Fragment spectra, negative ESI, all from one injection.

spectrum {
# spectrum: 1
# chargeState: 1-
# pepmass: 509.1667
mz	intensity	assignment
347.113	1260
327.088	790	C18H15O6-
177.056	1100	C10H9O3-
167.035	9999	C8H7O4-
162.032	1629	C9H6O3-•
152.012	4929	C7H4O4-•
123.045	1220	C7H7O2-
119.035	530	C4H7O4-
108.022	2390	C6H4O2-•
101.025	600	C4H5O3-
89.025	1379	C3H5O3-
71.014	1130	C3H3O2-
59.014	1930	C2H3O2-
}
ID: C24H29O12-; most likely C24H30O12 as [M-H]-. No structure assigned. Likely class: Tannins. (p = 0.96). CE 27.5.

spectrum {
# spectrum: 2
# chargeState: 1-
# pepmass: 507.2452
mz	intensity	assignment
447.223	460	C21H35O10- loss of C2H4O2
213.056	690	C13H9O3-
191.057	1450	C7H11O6-
179.056	1810	C6H11O6-
161.046	450	C6H9O5-
149.046	2199	C5H9O5-
131.035	4419	C5H7O4-
119.035	1570	C4H7O4-
113.025	1340	C5H5O3-
101.025	2130	C4H5O3-
93.035	620	C6H5O-
89.025	5551	C3H5O3-
85.030	640	C4H5O2-
71.014	3769	C3H3O2-
59.014	9999	C2H3O2-
}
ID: C23H39O12-; most likely C21H36O10 as [M+CH3COO]-. No structure assigned. Likely class: Prenol lipids. (p = 0.93). CE 27.5.

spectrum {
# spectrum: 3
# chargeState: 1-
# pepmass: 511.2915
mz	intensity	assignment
467.282	460
449.260	450
247.134	1000	C15H19O3-
227.129	810	C12H19O4-
210.122	440
209.118	9999	C12H17O3-
171.103	3379	C9H15O3-
163.113	460	C11H15O-
139.077	2469	C8H11O2-
83.050	850	C5H7O-
69.030	890
}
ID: C27H43O9-; most likely C27H44O9 as [M-H]-. No structure assigned. (p = 0.91). CE 27.5.

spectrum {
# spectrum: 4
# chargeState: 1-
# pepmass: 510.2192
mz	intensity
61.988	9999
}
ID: Level 4: C21H36NO13-. CE 27.5.

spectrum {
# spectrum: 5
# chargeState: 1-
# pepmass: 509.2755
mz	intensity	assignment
491.258	2230
473.253	1494
465.261	945
294.216	2615
281.140	912	C15H21O5-
225.114	2296	C12H17O4-
223.133	1043
209.118	9999	C12H17O3-
207.103	4262	C12H15O3-
171.103	3506	C9H15O3-
163.113	2307	C11H15O-
125.097	978	C8H13O-
123.082	4965	C8H11O-
111.045	1253	C6H7O2-
109.066	1692	C7H9O-
105.071	1879	C8H9-
97.030	1043	C5H5O2-
95.051	2000	C6H7O-
83.050	1527	C5H7O-
78.959	1648
69.003	3264
59.014	956	C2H3O2-
}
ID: C27H41O9-; most likely C27H42O9 as [M-H]-. No structure assigned. (p = 0.92). CE 27.5.

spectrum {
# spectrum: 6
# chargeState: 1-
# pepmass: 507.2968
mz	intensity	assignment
507.299	9999	precursor
490.288	710
489.286	6108	C28H41O7- loss of H2O
489.226	710
463.247	550
445.234	570
385.128	620
344.214	570
343.213	8910	C18H31O6-
293.211	1120
163.076	6601	C10H11O2-
162.069	1720	C10H10O2-•
149.061	1170	C9H9O2-
148.053	5781	C9H8O2-•
139.077	590	C8H11O2-
136.053	2590	C8H8O2-•
123.082	770	C8H11O-
121.030	1000	C7H5O2-
99.046	600	C5H7O2-
97.066	740	C6H9O-
61.988	590
57.034	660	C3H5O-
}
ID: Ion formula C28H43O8-; adduct and structure open. (p = 0.99). CE 27.5.

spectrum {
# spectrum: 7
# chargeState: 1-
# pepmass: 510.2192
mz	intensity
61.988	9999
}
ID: The ion is best explained as C21H36NO13-. CE 27.5.

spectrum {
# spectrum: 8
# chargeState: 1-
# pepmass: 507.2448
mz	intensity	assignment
447.222	8720
345.171	1949	C20H25O5-
315.181	6469	C16H27O6-
258.089	920
243.066	5449	C14H11O4-
229.050	1360
228.043	3220	C13H8O4-•
161.046	1570	C6H9O5-
153.093	1210	C9H13O2-
131.035	3120	C5H7O4-
113.025	2149	C5H5O3-
101.024	5190	C4H5O3-
99.009	1060	C4H3O3-
89.025	5800	C3H5O3-
88.988	2259	C2HO4-
85.030	2759	C4H5O2-
83.014	890	C4H3O2-
82.954	1760
73.029	2359	C3H5O2-
71.014	6640	C3H3O2-
61.988	860
59.014	9999	C2H3O2-
}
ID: Ion formula C23H39O12-; adduct and structure open. Likely class: Prenol lipids. (p = 1.00). CE 27.5.

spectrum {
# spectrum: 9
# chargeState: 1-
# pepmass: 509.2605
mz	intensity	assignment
449.239	1470
318.201	470
317.197	9999	C16H29O6-
161.045	1300	C6H9O5-
159.030	410	C6H7O5-
131.035	3200	C5H7O4-
113.025	1479	C5H5O3-
101.025	3291	C4H5O3-
89.024	550	C3H5O3-
85.030	1400	C4H5O2-
83.014	670	C4H3O2-
73.030	980	C3H5O2-
71.014	2561	C3H3O2-
59.014	5781	C2H3O2-
}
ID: Level 3: related to the [M+HCOO]- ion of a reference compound, CC1OC(OCC2OC(OCC3CCC4CC3C4(C)C)C(O)C(O)C2O)C(O)C(O)C1O, with +H2 (+2.0157 Da). (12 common, 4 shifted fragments) Likely C22H40O10, observed as [M+HCOO]-. The link is tentative. CE 27.5.

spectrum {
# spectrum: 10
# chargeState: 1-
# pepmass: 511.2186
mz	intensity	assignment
181.087	2149	C10H13O3-
166.064	1260	C9H10O3-•
59.014	9999	C2H3O2-
}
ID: Ion formula C25H35O11-; adduct and structure open. (p = 0.96). CE 27.5.

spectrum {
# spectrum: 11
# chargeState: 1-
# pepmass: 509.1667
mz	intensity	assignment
347.114	3081	C18H19O7-
347.077	500
331.176	600
319.082	900	C16H15O7-
209.046	520	C10H9O5-
179.071	6718	C10H11O3-
178.999	560
167.035	9999	C8H7O4-
164.048	8329	C9H8O3-•
152.012	5410	C7H4O4-•
151.004	970
149.024	2710	C8H5O3-
135.045	1080	C8H7O2-
125.024	970	C6H5O3-
124.017	470
123.045	1899	C7H7O2-
108.022	2330	C6H4O2-•
95.014	550	C5H3O2-
71.014	630	C3H3O2-
59.014	870	C2H3O2-
}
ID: C24H29O12-; most likely C24H30O12 as [M-H]-. No structure assigned. (p = 0.99). CE 27.5.

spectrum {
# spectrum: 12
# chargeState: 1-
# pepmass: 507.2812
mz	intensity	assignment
507.281	2680	precursor
419.229	790	C20H35O9- loss of C4H8O2
376.242	810
375.239	9999	C19H35O7-
161.046	3689	C6H9O5-
159.030	580	C6H7O5-
131.035	1400	C5H7O4-
113.025	2590	C5H5O3-
101.024	5771	C4H5O3-
99.009	1040	C4H3O3-
95.014	480	C5H3O2-
89.025	1280	C3H5O3-
85.030	3359	C4H5O2-
83.014	1140	C4H3O2-
73.029	2240	C3H5O2-
71.014	6640	C3H3O2-
59.014	3620	C2H3O2-
57.034	420	C3H5O-
55.019	540	C3H3O-
}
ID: Ion formula C24H43O11-; adduct and structure open. (p = 0.99). CE 27.5.

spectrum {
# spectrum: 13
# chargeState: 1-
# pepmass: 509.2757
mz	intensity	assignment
509.276	2400	precursor
491.265	9999	C27H39O8- loss of H2O
401.234	1300	C24H33O5-
347.223	3039	C21H31O4-
345.207	2440
329.212	2671	C21H29O3-
327.197	1429	C21H27O3-
299.202	1360	C20H27O2-
259.043	1420
161.046	3740	C6H9O5-
155.108	3200	C9H15O2-
113.025	3889	C5H5O3-
101.025	5952	C4H5O3-
99.009	1130	C4H3O3-
89.025	3650	C3H5O3-
87.009	5810	C3H3O3-
85.030	3930	C4H5O2-
83.014	1090	C4H3O2-
73.030	2671	C3H5O2-
71.014	9599	C3H3O2-
61.988	7040
59.014	6440	C2H3O2-
}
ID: Ion formula C27H41O9-; adduct and structure open. (p = 0.99). CE 27.5.

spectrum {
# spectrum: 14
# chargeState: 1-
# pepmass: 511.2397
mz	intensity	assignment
511.240	9999	precursor
205.072	640	C8H13O6-
203.129	3850	C10H19O4-
163.061	260	C6H11O5-
157.124	1310	C9H17O2-
155.108	240	C9H15O2-
143.035	780	C6H7O4-
131.035	660	C5H7O4-
127.113	210	C8H15O-
125.024	200	C6H5O3-
115.040	500	C5H7O3-
113.025	300	C5H5O3-
103.040	350	C4H7O3-
101.025	1180	C4H5O3-
89.025	430	C3H5O3-
87.045	230	C4H7O2-
87.009	660	C3H3O3-
85.030	550	C4H5O2-
73.030	1220	C3H5O2-
72.993	210	C2HO3-
71.014	1379	C3H3O2-
59.014	2390	C2H3O2-
}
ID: Ion formula C22H39O13-; adduct and structure open. (p = 0.99). CE 27.5.

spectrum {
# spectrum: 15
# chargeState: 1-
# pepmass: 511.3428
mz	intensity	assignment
511.343	8930	precursor
452.326	1100
451.322	9999	C30H43O3- loss of C2H4O2
99.045	1579	C5H7O2-
59.014	2710	C2H3O2-
}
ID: Ion formula C32H47O5-; adduct and structure open. (p = 1.00). CE 27.5.

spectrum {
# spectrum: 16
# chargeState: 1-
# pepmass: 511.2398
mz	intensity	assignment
451.220	480	C20H35O11- loss of C2H4O2
307.104	1629	C12H19O9-
247.083	520	C10H15O7-
205.072	590	C8H13O6-
163.061	2099	C6H11O5-
145.051	410	C6H9O4-
143.108	9999	C8H15O2-
143.035	420	C6H7O4-
125.025	1610	C6H5O3-
119.035	830	C4H7O4-
103.040	1590	C4H7O3-
101.025	2430	C4H5O3-
89.025	1850	C3H5O3-
85.030	860	C4H5O2-
73.030	1460	C3H5O2-
71.014	2220	C3H3O2-
69.069	1280
61.988	470
59.014	5268	C2H3O2-
}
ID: Ion formula C22H39O13-; adduct and structure open. (p = 0.99). CE 27.5.

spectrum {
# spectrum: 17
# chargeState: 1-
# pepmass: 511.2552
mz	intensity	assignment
511.256	910	precursor
451.233	1230
421.224	710	C23H33O7- loss of C3H6O3
391.213	2159	C22H31O6-
350.207	860
349.202	9999	C20H29O5-
332.195	400
331.192	4909	C20H27O4-
287.203	430	C19H27O2-
269.191	640	C19H25O-
101.025	500	C4H5O3-
89.025	440	C3H5O3-
71.014	580	C3H3O2-
59.014	850	C2H3O2-
}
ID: Ion formula C26H39O10-; adduct and structure open. (p = 1.00). CE 27.5.

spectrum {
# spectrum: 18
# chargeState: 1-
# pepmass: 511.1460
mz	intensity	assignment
511.146	1300	precursor
338.096	640
337.093	9999	C16H17O8-
319.081	440
293.103	620	C15H17O6-
191.056	1369	C7H11O6-
173.046	1379	C7H9O5-
163.040	810	C9H7O3-
119.050	1490	C8H7O-
111.045	400	C6H7O2-
93.035	1650	C6H5O-
}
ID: C23H27O13-; most likely C23H28O13 as [M-H]-. No structure assigned. (p = 0.98). CE 27.5.

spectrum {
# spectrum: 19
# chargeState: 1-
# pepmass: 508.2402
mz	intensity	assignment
333.192	1429	C16H29O7-
331.177	2419	C16H27O7-
329.066	2320
319.082	1429
191.058	3440
179.057	2800	C6H11O6-
178.999	1350
161.046	1960	C6H9O5-
152.012	2190	C7H4O4-•
151.004	1999
149.046	5419	C5H9O5-
143.034	1220	C6H7O4-
131.035	4990	C5H7O4-
119.035	2259	C4H7O4-
113.025	1820	C5H5O3-
101.024	4121	C4H5O3-
89.025	7729	C3H5O3-
85.030	1660	C4H5O2-
83.014	1410	C4H3O2-
71.014	6659	C3H3O2-
61.988	9218
59.014	9999	C2H3O2-
}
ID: Ion formula probably C22H38NO12-. (p = 0.51). CE 27.5.

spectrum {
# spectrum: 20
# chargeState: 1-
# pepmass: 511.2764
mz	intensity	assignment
451.257	9999	C21H39O10- loss of C2H4O2
451.200	570
441.193	480
406.177	450
327.377	440
319.177	1570	C15H27O7-
289.203	1250	C15H29O5-
278.236	480
207.172	440
202.028	480
179.056	880	C6H11O6-
161.046	830	C6H9O5-
143.035	510	C6H7O4-
119.035	1650	C4H7O4-
113.024	1739	C5H5O3-
101.024	2259	C4H5O3-
89.024	3589	C3H5O3-
85.030	1170	C4H5O2-
73.030	1170	C3H5O2-
71.014	3640	C3H3O2-
61.988	650
59.014	8529	C2H3O2-
}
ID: Ion formula C23H43O12-; adduct and structure open. (p = 1.00). CE 27.5.

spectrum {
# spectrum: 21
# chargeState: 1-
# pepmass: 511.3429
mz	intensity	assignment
511.343	9999	precursor
452.325	880
451.322	8959	C30H43O3- loss of C2H4O2
99.045	1670	C5H7O2-
59.014	2519	C2H3O2-
}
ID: Ion formula C32H47O5-; adduct and structure open. (p = 1.00). CE 27.5.

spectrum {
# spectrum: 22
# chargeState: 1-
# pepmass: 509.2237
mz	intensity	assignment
509.218	1170
463.218	4099	C21H35O11- loss of CH2O2
377.245	1010
331.177	9999	C16H27O7-
317.161	2120	C15H25O7-
179.056	2370	C6H11O6-
161.045	4509	C6H9O5-
154.990	1020
131.035	6879	C5H7O4-
119.035	1390	C4H7O4-
113.025	3340	C5H5O3-
101.024	7621	C4H5O3-
89.024	4499	C3H5O3-
85.029	4231	C4H5O2-
83.014	1400	C4H3O2-
73.030	2759	C3H5O2-
72.993	1010	C2HO3-
71.014	9228	C3H3O2-
69.093	1889
69.089	2350
61.988	2090
59.014	8930	C2H3O2-
}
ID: Ion formula C22H37O13-; adduct and structure open. (p = 1.00). CE 27.5.

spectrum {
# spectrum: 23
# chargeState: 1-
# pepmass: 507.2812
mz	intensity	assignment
507.281	2680	precursor
419.229	790	C20H35O9- loss of C4H8O2
376.242	810
375.239	9999	C19H35O7-
161.046	3689	C6H9O5-
159.030	580	C6H7O5-
131.035	1400	C5H7O4-
113.025	2590	C5H5O3-
101.024	5771	C4H5O3-
99.009	1040	C4H3O3-
95.014	480	C5H3O2-
89.025	1280	C3H5O3-
85.030	3359	C4H5O2-
83.014	1140	C4H3O2-
73.029	2240	C3H5O2-
71.014	6640	C3H3O2-
59.014	3620	C2H3O2-
57.034	420	C3H5O-
55.019	540	C3H3O-
}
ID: Ion formula C24H43O11-; adduct and structure open. (p = 0.99). CE 27.5.

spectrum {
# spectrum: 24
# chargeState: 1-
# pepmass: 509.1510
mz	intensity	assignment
335.099	5771	C13H19O10-
191.057	690	C7H11O6-
173.046	5541	C7H9O5-
155.035	6181	C7H7O4-
142.999	440	C5H3O5-
137.025	9999	C7H5O3-
119.035	490	C4H7O4-
111.045	2469	C6H7O2-
101.025	1030	C4H5O3-
93.035	8778	C6H5O-
89.024	1340	C3H5O3-
85.030	450	C4H5O2-
83.050	730	C5H7O-
73.029	920	C3H5O2-
71.014	1050	C3H3O2-
59.014	1269	C2H3O2-
}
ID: Ion formula probably C20H29O15-. Likely class: Organooxygen compounds. (p = 0.81). CE 27.5.

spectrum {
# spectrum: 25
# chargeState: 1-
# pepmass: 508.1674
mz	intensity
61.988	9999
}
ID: Precursor ion composition C20H30NO14-; no structure assigned. CE 27.5.

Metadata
Source given for the study: Schisandra chinensis
Mass spectrometer: Q Exactive
Study: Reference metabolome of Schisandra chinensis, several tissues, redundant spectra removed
